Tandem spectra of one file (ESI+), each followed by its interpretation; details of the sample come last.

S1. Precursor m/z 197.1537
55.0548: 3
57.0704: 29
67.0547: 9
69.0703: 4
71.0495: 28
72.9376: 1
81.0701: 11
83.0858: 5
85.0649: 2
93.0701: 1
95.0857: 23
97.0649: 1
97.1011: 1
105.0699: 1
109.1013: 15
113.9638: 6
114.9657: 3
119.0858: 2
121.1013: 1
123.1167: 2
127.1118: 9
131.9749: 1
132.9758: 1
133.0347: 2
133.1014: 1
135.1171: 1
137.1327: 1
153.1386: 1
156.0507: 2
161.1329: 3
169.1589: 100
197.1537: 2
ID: Ion formula C12H21O2+; adduct and structure open. Estimated probability 1.00. Retention 9.8 min.

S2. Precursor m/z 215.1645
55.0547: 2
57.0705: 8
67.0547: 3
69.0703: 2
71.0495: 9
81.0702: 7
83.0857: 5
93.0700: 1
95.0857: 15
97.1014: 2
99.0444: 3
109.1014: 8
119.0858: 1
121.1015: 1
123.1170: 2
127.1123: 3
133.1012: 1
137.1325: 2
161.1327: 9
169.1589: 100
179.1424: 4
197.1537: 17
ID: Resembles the [M+H-H2O]+ spectrum of Sebacic acid (O=C(O)CCCCCCCCC(=O)O, m/z 185.1172); the precursor differs by +C2H6. That gives C12H23O3+. The formula is firmer than the structure. Retention 9.8 min.

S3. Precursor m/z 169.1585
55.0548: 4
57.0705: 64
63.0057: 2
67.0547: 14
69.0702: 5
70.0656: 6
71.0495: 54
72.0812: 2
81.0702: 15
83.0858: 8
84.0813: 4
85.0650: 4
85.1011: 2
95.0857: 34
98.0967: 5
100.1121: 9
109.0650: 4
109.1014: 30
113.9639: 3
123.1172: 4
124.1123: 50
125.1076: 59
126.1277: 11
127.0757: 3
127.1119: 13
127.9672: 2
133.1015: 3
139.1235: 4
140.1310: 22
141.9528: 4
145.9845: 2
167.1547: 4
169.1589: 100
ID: Ion formula C11H21O+; adduct and structure open. Possibly formed in the source. Estimated probability 1.00. Retention 9.8 min.

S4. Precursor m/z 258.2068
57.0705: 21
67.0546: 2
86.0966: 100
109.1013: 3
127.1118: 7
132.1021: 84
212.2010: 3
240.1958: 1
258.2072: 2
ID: [M+H]+ of Leu-C8:0 (C14H27NO3); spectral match. CCCCCCCC(=O)NC(CC(C)C)C(=O)O A positional isomer or stereoisomer could give the same spectrum. Retention 9.9 min.

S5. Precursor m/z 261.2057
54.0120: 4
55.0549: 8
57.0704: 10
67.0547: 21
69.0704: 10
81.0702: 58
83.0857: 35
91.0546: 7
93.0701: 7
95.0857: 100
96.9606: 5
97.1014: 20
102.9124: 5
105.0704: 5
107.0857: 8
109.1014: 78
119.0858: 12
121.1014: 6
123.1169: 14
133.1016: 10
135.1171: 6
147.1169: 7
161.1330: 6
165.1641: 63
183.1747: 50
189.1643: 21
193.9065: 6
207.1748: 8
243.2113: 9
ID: C14H29O4+; most likely C14H28O4 as [M+H]+. No structure assigned. Estimated probability 0.96. Retention 9.9 min.
Chance of each structure for C14H28O4 [M+H]+: 3,11-dihydroxy-6,8-dimethyldodecanoic acid, CC(O)CCC(C)CC(C)CCC(O)CC(=O)O: 0.17; 3,14-dihydroxymyristic acid, O=C(O)CC(O)CCCCCCCCCCCO: 0.07; CCCCCCCCCC(O)CC(O)CC(=O)O (in silico): 0.06; Ipurolic acid, CCCC(O)CCCCCCCC(O)CC(=O)O: 0.04; 3,5-dihydroxy-6,8,8-trimethylundecanoic acid, CCCC(C)(C)CC(C)C(O)CC(O)CC(=O)O: 0.03; other: 0.63

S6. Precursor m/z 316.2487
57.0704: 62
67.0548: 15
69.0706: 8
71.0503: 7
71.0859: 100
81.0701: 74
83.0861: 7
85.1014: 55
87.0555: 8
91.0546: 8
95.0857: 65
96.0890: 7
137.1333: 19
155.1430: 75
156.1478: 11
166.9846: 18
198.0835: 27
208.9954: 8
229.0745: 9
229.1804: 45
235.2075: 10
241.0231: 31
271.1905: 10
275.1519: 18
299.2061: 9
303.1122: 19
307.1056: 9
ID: Ion formula C17H34NO4+; adduct and structure open. Estimated probability 0.98. Retention 9.9 min.

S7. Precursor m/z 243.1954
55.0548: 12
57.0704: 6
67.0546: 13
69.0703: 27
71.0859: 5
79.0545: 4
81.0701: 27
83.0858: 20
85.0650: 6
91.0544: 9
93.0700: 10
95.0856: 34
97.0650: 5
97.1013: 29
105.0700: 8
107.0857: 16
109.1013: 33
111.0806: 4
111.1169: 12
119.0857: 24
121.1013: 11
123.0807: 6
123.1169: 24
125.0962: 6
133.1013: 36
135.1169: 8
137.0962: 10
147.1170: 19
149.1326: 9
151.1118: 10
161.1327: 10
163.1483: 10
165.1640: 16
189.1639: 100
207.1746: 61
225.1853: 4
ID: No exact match. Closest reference: 16-hydroxypalmitic acid, O=C(O)CCCCCCCCCCCCCCCO ([M+H]+ 273.2424), shifted by -30.0470 (-C2H6). So [M+H]+ of C14H26O3. The formula is firmer than the structure. Retention 10.0 min.

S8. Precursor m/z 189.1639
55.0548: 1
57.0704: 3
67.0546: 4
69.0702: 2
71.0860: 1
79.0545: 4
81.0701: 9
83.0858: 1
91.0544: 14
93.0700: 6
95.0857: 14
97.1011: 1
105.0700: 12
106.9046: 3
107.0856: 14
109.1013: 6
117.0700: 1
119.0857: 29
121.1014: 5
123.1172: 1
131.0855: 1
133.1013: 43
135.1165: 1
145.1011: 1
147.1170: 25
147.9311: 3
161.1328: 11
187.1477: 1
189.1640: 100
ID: Ion formula C14H21+; adduct and structure open. Estimated probability 1.00. Retention 10.0 min.

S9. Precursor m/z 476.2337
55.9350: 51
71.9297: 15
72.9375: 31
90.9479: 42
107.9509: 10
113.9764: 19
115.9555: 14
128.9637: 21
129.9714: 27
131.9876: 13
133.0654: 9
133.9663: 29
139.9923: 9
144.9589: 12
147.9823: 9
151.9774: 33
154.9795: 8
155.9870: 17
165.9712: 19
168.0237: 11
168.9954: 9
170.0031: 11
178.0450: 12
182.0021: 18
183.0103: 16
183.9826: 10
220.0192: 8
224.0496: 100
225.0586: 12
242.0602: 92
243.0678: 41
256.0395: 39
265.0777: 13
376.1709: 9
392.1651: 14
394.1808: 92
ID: No confident match or formula. Retention 10.1 min.

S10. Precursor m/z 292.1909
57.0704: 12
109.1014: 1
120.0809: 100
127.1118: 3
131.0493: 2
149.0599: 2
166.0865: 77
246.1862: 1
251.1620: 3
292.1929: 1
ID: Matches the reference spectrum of Phe-C8:0. Formula C17H25NO3, ion [M+H]+, structure CCCCCCCC(=O)NC(Cc1ccccc1)C(=O)O. Retention 10.1 min.

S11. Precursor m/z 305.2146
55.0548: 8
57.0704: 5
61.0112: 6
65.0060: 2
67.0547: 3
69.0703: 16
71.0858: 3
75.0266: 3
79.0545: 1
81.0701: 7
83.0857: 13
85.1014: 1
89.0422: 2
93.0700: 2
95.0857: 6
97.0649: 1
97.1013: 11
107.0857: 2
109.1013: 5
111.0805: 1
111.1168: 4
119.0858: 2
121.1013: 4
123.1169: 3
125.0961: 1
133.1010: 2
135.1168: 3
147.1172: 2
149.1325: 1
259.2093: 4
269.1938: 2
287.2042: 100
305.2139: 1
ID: C16H33O3S+; most likely C16H32O3S as [M+H]+. No structure assigned. Estimated probability 0.96. Retention 10.1 min.

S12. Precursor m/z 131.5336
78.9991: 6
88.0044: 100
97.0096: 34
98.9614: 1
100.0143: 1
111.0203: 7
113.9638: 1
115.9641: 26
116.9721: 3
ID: No confident match or formula. Retention 10.4 min.

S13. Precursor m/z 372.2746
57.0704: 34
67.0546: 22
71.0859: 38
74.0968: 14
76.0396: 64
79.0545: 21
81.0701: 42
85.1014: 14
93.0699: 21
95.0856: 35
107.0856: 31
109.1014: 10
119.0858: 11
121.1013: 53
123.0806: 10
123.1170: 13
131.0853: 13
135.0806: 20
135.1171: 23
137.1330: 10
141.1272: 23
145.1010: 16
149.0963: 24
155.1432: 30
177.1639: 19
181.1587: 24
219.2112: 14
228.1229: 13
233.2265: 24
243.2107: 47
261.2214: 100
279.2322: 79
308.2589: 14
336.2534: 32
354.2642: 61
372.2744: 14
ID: C20H38NO5+; most likely C20H37NO5 as [M+H]+. No structure assigned. Likely class: Carboxylic acids and derivatives. Estimated probability 0.98. Retention 10.4 min.
Chance of each structure for C20H37NO5 [M+H]+: CCCCCCCCC(O)C1CCC(CCCCC(=O)NCC(=O)O)O1 (in silico): 0.13; other: 0.87

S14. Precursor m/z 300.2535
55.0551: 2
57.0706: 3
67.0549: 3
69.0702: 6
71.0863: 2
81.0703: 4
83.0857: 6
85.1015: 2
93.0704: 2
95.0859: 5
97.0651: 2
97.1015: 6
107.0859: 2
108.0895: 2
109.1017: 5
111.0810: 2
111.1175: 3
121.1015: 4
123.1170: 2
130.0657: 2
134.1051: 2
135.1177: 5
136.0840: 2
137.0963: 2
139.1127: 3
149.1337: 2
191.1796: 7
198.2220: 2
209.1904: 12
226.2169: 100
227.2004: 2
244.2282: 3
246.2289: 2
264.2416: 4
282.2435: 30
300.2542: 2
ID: C17H34NO3+; most likely C17H33NO3 as [M+H]+. No structure assigned. Estimated probability 0.79. Retention 10.4 min.
Chance of each structure for C17H33NO3 [M+H]+: CCC(=O)NCCCCCCCCCCCCCC(=O)O (in silico): 0.13; other: 0.87

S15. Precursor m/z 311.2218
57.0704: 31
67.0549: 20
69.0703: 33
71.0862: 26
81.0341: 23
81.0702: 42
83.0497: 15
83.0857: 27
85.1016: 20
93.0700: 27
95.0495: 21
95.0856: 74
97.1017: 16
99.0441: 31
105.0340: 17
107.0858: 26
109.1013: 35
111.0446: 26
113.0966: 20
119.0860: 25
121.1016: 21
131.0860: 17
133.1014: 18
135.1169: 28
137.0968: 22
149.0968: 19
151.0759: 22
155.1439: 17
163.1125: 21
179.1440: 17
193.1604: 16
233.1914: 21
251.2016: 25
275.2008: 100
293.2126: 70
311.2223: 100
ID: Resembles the [M+H-H2O]+ spectrum of 8-hydroxy-8-(3-octyloxiran-2-yl)octanoic acid (CCCCCCCCC1OC1C(O)CCCCCCC(=O)O, m/z 297.2424); the precursor differs by +O -H2. Ion formula C18H31O4+. The formula is firmer than the structure. Retention 10.6 min.

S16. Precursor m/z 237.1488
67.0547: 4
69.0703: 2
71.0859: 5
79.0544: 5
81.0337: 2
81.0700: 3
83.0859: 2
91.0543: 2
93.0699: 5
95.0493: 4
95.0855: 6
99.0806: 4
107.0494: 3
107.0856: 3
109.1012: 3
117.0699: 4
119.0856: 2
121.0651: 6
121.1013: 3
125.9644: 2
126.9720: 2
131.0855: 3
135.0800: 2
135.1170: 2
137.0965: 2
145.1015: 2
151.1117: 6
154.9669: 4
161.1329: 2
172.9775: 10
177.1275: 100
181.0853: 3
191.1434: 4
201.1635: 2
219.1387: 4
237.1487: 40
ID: Ion formula C14H21O3+; adduct and structure open. Estimated probability 1.00. Retention 10.6 min.

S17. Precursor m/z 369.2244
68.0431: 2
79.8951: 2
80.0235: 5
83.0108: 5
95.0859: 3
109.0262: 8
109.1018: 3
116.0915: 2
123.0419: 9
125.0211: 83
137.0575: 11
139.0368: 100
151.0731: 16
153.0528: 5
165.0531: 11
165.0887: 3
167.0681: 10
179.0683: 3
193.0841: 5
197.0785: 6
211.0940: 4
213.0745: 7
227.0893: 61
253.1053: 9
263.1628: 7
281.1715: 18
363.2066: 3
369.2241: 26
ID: No confident match or formula. Retention 10.6 min.

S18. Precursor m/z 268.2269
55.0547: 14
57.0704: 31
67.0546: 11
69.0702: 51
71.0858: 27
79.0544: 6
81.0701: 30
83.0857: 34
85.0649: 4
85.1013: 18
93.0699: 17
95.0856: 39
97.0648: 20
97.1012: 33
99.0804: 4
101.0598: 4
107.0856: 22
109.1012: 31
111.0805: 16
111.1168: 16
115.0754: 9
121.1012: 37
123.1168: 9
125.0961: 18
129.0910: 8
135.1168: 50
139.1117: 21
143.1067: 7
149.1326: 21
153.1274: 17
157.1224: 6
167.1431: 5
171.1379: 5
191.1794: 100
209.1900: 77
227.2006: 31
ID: Ion formula C16H30NO2+; adduct and structure open. Another ion of the same compound would help confirm this. Estimated probability 0.98. Retention 10.7 min.

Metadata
Mass spectrometer: Q Exactive
Study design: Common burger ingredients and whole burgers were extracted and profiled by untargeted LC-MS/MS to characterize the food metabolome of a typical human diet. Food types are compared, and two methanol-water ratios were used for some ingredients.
Extract: methanol-water 1:1
Material: Cheese
Method: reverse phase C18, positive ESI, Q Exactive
Dataset: Burger ingredients common human diet
